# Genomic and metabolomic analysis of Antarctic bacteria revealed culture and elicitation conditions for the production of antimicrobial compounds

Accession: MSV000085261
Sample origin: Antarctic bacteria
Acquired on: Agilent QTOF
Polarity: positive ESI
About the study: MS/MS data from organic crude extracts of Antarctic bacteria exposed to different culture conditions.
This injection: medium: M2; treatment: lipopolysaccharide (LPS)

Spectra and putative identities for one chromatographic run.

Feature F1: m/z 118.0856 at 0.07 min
58.065 100 C3H8N+ (C2H4O2 lost)
51.022 19 C4H3+ (CH9NO2 lost)
55.932 14
Result: Ion formula C5H12NO2+; adduct and structure open. Estimated probability 0.99.

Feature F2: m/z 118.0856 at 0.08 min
58.064 100 C3H8N+ (C2H4O2 lost)
56.048 38 C3H6N+ (C2H6O2 lost)
72.938 26
55.934 24
64.924 8
Result: Ion formula C5H12NO2+; adduct and structure open. Estimated probability 1.00.

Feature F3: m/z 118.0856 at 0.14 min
58.064 100 C3H8N+ (C2H4O2 lost)
65.011 20
57.051 19
63.013 7
Result: Ion formula C5H12NO2+; adduct and structure open. Estimated probability 0.99.

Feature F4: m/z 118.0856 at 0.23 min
58.065 100 C3H8N+ (C2H4O2 lost)
55.934 19
72.933 12
65.038 7 C5H5+ (2 H2O + NH3 lost)
Result: Ion formula C5H12NO2+; adduct and structure open. Estimated probability 0.99.

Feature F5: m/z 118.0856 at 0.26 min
58.064 100 C3H8N+ (C2H4O2 lost)
65.039 15 C5H5+ (2 H2O + NH3 lost)
55.934 12
50.014 12
78.928 5
Result: Ion formula C5H12NO2+; adduct and structure open. Estimated probability 0.98.

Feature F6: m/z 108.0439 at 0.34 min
53.997 100 C2NO+ (C4H6 lost)
50.014 60
53.037 41 C4H5+ (C2HNO lost)
52.020 36 C3H2N+ (C3H4O lost)
51.023 31 C4H3+ (C2H3NO lost)
80.051 31
66.031 28
68.013 18 C3H2NO+ (C3H4 lost)
75.011 15
63.026 9
54.999 9
67.041 9
67.016 8 C4H3O+ (C2H3N lost)
54.938 8
55.933 5
Result: Ion formula C6H6NO+; adduct and structure open. Estimated probability 0.94.

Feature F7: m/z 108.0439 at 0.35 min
50.015 100
53.997 78 C2NO+ (C4H6 lost)
53.038 44 C4H5+ (C2HNO lost)
51.022 41 C4H3+ (C2H3NO lost)
52.016 32
67.042 24
80.049 24 C5H6N+ (CO lost)
75.009 17
76.025 13
63.022 12 C5H3+ (CH3NO lost)
54.032 12 C3H4N+ (C3H2O lost)
67.016 9 C4H3O+ (C2H3N lost)
76.008 9
62.011 9
54.041 8
51.007 8
55.937 8
54.998 7
Result: Ion formula C6H6NO+; adduct and structure open. Estimated probability 0.96.

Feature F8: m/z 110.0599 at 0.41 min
53.998 100 C2NO+ (C4H8 lost)
55.934 78
52.018 61 C3H2N+ (C3H6O lost)
51.022 39 C4H3+ (C2H5NO lost)
63.018 25
62.013 16
56.009 5
Result: Ion C6H8NO+, likely [M+H]+ of C6H7NO; structure open. Estimated probability 0.93.

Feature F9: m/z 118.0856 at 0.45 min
58.064 100 C3H8N+ (C2H4O2 lost)
51.025 35
64.019 20
52.018 19 C3H2N+ (C2H10O2 lost)
76.020 8
67.923 8
55.937 7
Result: Ion formula C5H12NO2+; adduct and structure open. Estimated probability 0.96.

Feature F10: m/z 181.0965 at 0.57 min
70.065 100 C4H8N+
80.050 21 C5H6N+
77.036 17
54.032 15
69.058 10
55.934 8
118.049 7
51.022 7 C4H3+
70.030 7 C3H4NO+
Result: Ion formula C9H13N2O2+; adduct and structure open. Estimated probability 1.00.

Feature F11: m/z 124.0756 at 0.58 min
53.040 100 C4H5+ (C3H5NO lost)
51.022 73 C4H3+ (C3H7NO lost)
63.019 36
50.017 31
80.049 27 C5H6N+ (C2H4O lost)
70.063 22
65.024 20
57.935 19
66.032 12
54.032 12
78.033 11 C5H4N+ (C2H6O lost)
52.939 4
Result: Ion C7H10NO+, likely [M+H]+ of C7H9NO; structure open. Estimated probability 0.94.

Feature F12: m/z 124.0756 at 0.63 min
80.049 100 C5H6N+ (C2H4O lost)
53.038 81 C4H5+ (C3H5NO lost)
66.940 35
50.016 34
55.935 33
94.063 19
54.034 19 C3H4N+ (C4H6O lost)
57.935 17
78.034 17 C5H4N+ (C2H6O lost)
68.011 14 C3H2NO+ (C4H8 lost)
51.022 13
81.047 11
51.940 9
Result: Ion C7H10NO+, likely [M+H]+ of C7H9NO; structure open. Likely class: Pyridines and derivatives. Estimated probability 0.94.

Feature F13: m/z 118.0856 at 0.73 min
58.066 100 C3H8N+ (C2H4O2 lost)
62.017 48
56.048 28 C3H6N+ (C2H6O2 lost)
65.922 21
57.056 20
55.934 14
63.025 10
Result: Ion formula C5H12NO2+; adduct and structure open. Estimated probability 0.92.

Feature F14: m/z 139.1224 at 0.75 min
54.033 100 C3H4N+ (C5H11N lost)
68.048 46 C4H6N+ (C4H9N lost)
58.996 36
68.038 20
67.934 19
81.043 14 C4H5N2+ (C4H10 lost)
55.035 9
60.986 8
Result: Ion formula C8H15N2+; adduct and structure open. Estimated probability 0.98.
Ranked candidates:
- 0.30 C4mim, CCCCn1cc[n+](C)c1 as [M]+
- 0.04 3-propan-2-yl-3,6-diazabicyclo[3.2.0]hept-1(7)-ene, CC(C)N1CC2=CNC2C1 as [M+H]+
- 0.03 N-ethenyl-3-propan-2-yliminoprop-1-en-1-amine, C=CNC=CC=NC(C)C as [M+H]+
- 0.63 none of these

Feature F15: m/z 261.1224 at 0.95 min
77.038 100 C6H5+
70.065 58 C4H8N+
107.047 36
91.055 36 C7H7+
78.042 22
51.023 11 C4H3+
65.038 11 C5H5+
79.052 10 C6H7+
55.020 8
133.069 6
98.058 5 C5H8NO+
92.056 5
97.043 5
57.021 4
108.048 4
94.027 4 C5H4NO+
54.041 4
Result: [M+H]+ of C14H16N2O3: cyclo(tyrosyl-prolyl), O=C1NC(Cc2ccc(O)cc2)C(=O)N2CCCC12, or an isomer much like it. Estimated probability 0.91.
Ranked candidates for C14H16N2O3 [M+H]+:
- 0.91 cyclo(tyrosyl-prolyl), O=C1NC(Cc2ccc(O)cc2)C(=O)N2CCCC12
- 0.09 none of these

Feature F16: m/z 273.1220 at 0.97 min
154.064 100 C11H8N+
115.054 96 C9H7+
181.076 59 C12H9N2+ (C3H8O3 lost)
140.048 50 C10H6N+
127.056 38
182.083 32
90.044 28
167.061 25 C11H7N2+
128.049 25 C9H6N+
168.065 24 C8H10NO3+
77.038 24 C6H5+
114.047 23
206.083 18
116.055 17
142.060 15
128.062 15
177.053 15 C10H9O3+ (C5H8N2 lost)
89.038 14 C7H5+
Result: Ion C15H17N2O3+, likely [M+H]+ of C15H16N2O3; structure open. Estimated probability 0.96.
Ranked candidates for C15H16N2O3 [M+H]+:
- 0.11 OCC(O)C(O)Cc1nccc2c1[nH]c1ccccc12 (in silico)
- 0.07 4-(9H-Pyrido[3,4-b]indol-1-yl)-1,2,4-butanetriol, OCC(O)CC(O)c1nccc2c1[nH]c1ccccc12
- 0.82 none of these

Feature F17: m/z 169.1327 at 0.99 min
63.023 100 C5H3+
89.040 70
70.065 67 C4H8N+ (C5H9NO lost)
53.038 60 C4H5+
62.014 51
51.021 48
68.051 47
115.052 46
56.016 34
88.031 32
90.047 31
141.049 29
102.038 22
65.038 20 C5H5+
51.037 18
166.051 17
114.035 13
113.036 7
Result: Ion formula C9H17N2O+; adduct and structure open. Another ion of the same compound would help confirm this. Estimated probability 0.94.

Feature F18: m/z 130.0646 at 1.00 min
51.023 100 C4H3+ (C5H5N lost)
50.014 22
77.038 20 C6H5+ phenyl
74.015 16
76.029 10
59.930 9
55.934 7
75.023 7
75.009 7
52.030 5
63.020 5
63.930 4
62.015 4
Result: Neutral formula C9H7N ([M+H]+); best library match Quinoline, SMILES c1ccc2ncccc2c1. Class: Quinolines and derivatives.

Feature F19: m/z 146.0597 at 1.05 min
51.023 100 C4H3+ (C5H5NO lost)
50.015 20
89.038 16 C7H5+ (C2H3NO lost)
74.015 15
63.023 14 C5H3+ (C4H5NO lost)
77.038 11 C6H5+ (C3H3NO lost)
65.039 8 C5H5+ (C4H3NO lost)
62.015 7
52.023 7
64.027 5
53.000 5
75.025 5
Result: Ion formula C9H8NO+; adduct and structure open. Estimated probability 1.00.

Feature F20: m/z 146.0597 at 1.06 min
51.023 100 C4H3+ (C5H5NO lost)
50.015 38
74.015 24
63.023 20 C5H3+ (C4H5NO lost)
89.038 17 C7H5+ (C2H3NO lost)
77.037 12 C6H5+ (C3H3NO lost)
66.038 11
52.025 9
65.041 9
64.024 8
104.050 7 C7H6N+ (C2H2O lost)
76.022 6
75.028 4
Result: Ion formula C9H8NO+; adduct and structure open. Estimated probability 1.00.

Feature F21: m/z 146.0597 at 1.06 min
51.022 100 C4H3+ (C5H5NO lost)
74.015 21
89.038 20 C7H5+ (C2H3NO lost)
65.038 19 C5H5+ (C4H3NO lost)
63.022 15 C5H3+ (C4H5NO lost)
75.021 11
50.015 10
77.036 10
53.037 8 C4H5+ (C5H3NO lost)
76.030 6
52.027 6
102.047 6
78.033 6 C5H4N+ (C4H4O lost)
Result: Ion formula C9H8NO+; adduct and structure open. Estimated probability 1.00.

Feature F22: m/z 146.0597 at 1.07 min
51.024 100 C4H3+ (C5H5NO lost)
77.038 41 C6H5+ (C3H3NO lost)
63.022 33 C5H3+ (C4H5NO lost)
89.036 25
50.013 18
65.038 15 C5H5+ (C4H3NO lost)
75.022 8
52.025 8
53.000 7
90.046 7
53.037 6 C4H5+ (C5H3NO lost)
Result: Ion formula C9H8NO+; adduct and structure open. Estimated probability 1.00.

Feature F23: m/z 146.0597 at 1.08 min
51.022 100 C4H3+ (C5H5NO lost)
65.039 35 C5H5+ (C4H3NO lost)
89.039 27 C7H5+ (C2H3NO lost)
75.022 14
66.047 14
63.022 13 C5H3+ (C4H5NO lost)
77.039 10 C6H5+ (C3H3NO lost)
62.013 9
53.038 8 C4H5+ (C5H3NO lost)
74.018 8
50.015 8
Result: Ion formula C9H8NO+; adduct and structure open. Estimated probability 1.00.

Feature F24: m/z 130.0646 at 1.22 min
51.022 100 C4H3+ (C5H5N lost)
50.015 16
52.026 13
74.015 12
63.021 5
62.013 5
Result: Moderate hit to Quinoline, n1cccc2ccccc12; C9H7N as [M+H]+. The formula is firmer than the structure.

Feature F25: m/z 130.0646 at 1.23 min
51.023 100 C4H3+ (C5H5N lost)
50.015 55
52.026 13
63.023 10 C5H3+ (C4H5N lost)
62.015 5
73.006 4
75.016 4
Result: Putatively Quinoline (C9H7N, [M+H]+): c1ccc2ncccc2c1. (Quinolines and derivatives)

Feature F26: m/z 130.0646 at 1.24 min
51.023 100 C4H3+ (C5H5N lost)
50.015 32
74.014 23
77.038 13 C6H5+ phenyl
63.024 5 C5H3+ (C4H5N lost)
Result: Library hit: Quinoline; C9H7N; [M+H]+; c1ccc2ncccc2c1.

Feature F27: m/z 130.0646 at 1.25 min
51.023 100 C4H3+ (C5H5N lost)
50.015 26
63.023 16 C5H3+ (C4H5N lost)
62.927 5
Result: C9H7N, [M+H]+: Quinoline or an isomer (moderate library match). c1ccc2ncccc2c1. Class: Organoheterocyclic compounds / Quinolines and derivatives.

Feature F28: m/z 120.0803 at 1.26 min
51.010 100
50.002 38 C3N+ (C5H10 lost)
63.006 12
64.907 9
64.008 6
75.004 5
Result: Ion formula C8H10N+; adduct and structure open. Estimated probability 0.99.

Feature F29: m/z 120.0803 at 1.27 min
51.009 100
50.002 34 C3N+ (C5H10 lost)
65.019 20
61.997 18
77.015 11
73.994 10
63.010 10
52.009 8
52.998 7
Result: Ion formula C8H10N+; adduct and structure open. Estimated probability 0.99.
